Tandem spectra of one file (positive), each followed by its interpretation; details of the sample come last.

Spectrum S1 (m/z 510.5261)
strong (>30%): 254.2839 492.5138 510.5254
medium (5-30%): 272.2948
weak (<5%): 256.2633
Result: Likely formula C33H67NO2 ([M+H]+, ion C33H68NO2+). Estimated probability 0.97. Retention time: 441 s.
Assigned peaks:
  510.5254: C33H68NO2+ (precursor)
  492.5138: C33H66NO+
  272.2948: C17H38NO+
  254.2839: C17H36N+
Candidates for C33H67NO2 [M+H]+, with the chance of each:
  18% N-[(2R)-2-hydroxyheptadecyl]hexadecanamide, CCCCCCCCCCCCCCCC(=O)NCC(O)CCCCCCCCCCCCCCC
  10% CCCCCCCCCCCCCCCC(=O)NC(C)C(O)CCCCCCCCCCCCCC (in silico)
  72% none of these

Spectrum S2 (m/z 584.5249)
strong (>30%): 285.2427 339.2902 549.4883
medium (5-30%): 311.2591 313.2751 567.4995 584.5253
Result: Fragments are those of a diacylglycerol. Mass fits DG 14:0_18:1, C35H66O5, as [M+NH4]+. Retention time: 443 s.
Assigned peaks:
  584.5253: C35H70NO5+ (precursor)
  567.4995: C35H67O5+
  549.4883: C35H65O4+
  339.2902: C21H39O3+
  313.2751: C19H37O3+
  311.2591: C19H35O3+
  285.2427: C17H33O3+

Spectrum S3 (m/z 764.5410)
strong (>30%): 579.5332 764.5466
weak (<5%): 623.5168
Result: Lipid: PS 34:0 (C40H78NO10P, [M+H]+). Only the total of carbons and double bonds is known. Retention time: 450 s.
Assigned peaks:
  764.5466: C40H79NO10P+ (precursor)
  579.5332: C37H71O4+

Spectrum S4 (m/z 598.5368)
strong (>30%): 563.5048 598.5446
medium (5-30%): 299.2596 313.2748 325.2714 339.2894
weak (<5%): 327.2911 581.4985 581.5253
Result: Likely formula C36H68O5 ([M+NH4]+, ion C36H72NO5+). Class: Glycerolipids. Estimated probability 1.00. Retention time: 464 s.
Assigned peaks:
  598.5446: C36H72NO5+ (precursor)
  563.5048: C36H67O4+
  339.2894: C21H39O3+
  327.2911: C20H39O3+
  325.2714: C20H37O3+
  313.2748: C19H37O3+
  299.2596: C18H35O3+

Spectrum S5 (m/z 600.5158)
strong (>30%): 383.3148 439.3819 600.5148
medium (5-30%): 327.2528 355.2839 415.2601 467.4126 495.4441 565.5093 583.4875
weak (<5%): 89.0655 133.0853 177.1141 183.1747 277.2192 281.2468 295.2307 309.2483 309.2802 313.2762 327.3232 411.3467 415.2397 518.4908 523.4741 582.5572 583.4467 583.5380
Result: Composition C35H70NO6+; not identified further. Class: Glycerolipids. Estimated probability 1.00. Retention time: 466 s.
Assigned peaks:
  600.5148: C35H70NO6+ (precursor)
  523.4741: C33H63O4+
  411.3467: C25H47O4+
  383.3148: C23H43O4+
  355.2839: C21H39O4+
  327.2528: C19H35O4+
  313.2762: C22H35N+•
  309.2802: C20H37O2+
  281.2468: C18H33O2+
  183.1747: C12H23O+

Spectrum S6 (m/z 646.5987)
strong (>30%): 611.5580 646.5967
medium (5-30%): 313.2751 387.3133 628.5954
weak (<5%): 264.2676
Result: Likely formula C38H76O6 ([M+NH4]+, ion C38H80NO6+). Class: Glycerolipids. Estimated probability 0.91. Retention time: 467 s.
Assigned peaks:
  646.5967: C38H80NO6+ (precursor)
  611.5580: C38H75O5+
  313.2751: C19H37O3+
Candidates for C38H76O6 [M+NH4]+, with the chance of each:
  10% CCCCCCCCCCCCCCCCOCC(O)COCC(O)COC(=O)CCCCCCCCCCCCCCC (in silico)
  4% CCCCCCCCCCCCCCCCOCC(COCC(O)CO)OC(=O)CCCCCCCCCCCCCCC (in silico)
  86% none of these

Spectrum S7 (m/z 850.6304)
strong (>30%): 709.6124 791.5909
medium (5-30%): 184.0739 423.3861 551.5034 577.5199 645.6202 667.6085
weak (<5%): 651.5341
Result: Precursor ion composition C49H89NO8P+; no structure assigned. Retention time: 480 s.
Assigned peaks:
  791.5909: C47H84O7P+
  709.6124: C47H81O4+
  645.6202: C43H81O3+
  577.5199: C37H69O4+
  551.5034: C35H67O4+
  184.0739: C5H15NO4P+

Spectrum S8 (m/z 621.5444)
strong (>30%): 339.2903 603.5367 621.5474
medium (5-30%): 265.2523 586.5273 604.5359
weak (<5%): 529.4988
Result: Composition C39H73O5+; not identified further. Class: Glycerolipids. Estimated probability 1.00. Retention time: 481 s.
Assigned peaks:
  621.5474: C39H73O5+ (precursor)
  603.5367: C39H71O4+
  339.2903: C21H39O3+
  265.2523: C18H33O+

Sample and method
Organism or sample type: Mus musculus
Sample metadata: treatment: palmitate + oleate; method: QTOF positive mode; material: macrophages; genotype: RAGE knockout
Data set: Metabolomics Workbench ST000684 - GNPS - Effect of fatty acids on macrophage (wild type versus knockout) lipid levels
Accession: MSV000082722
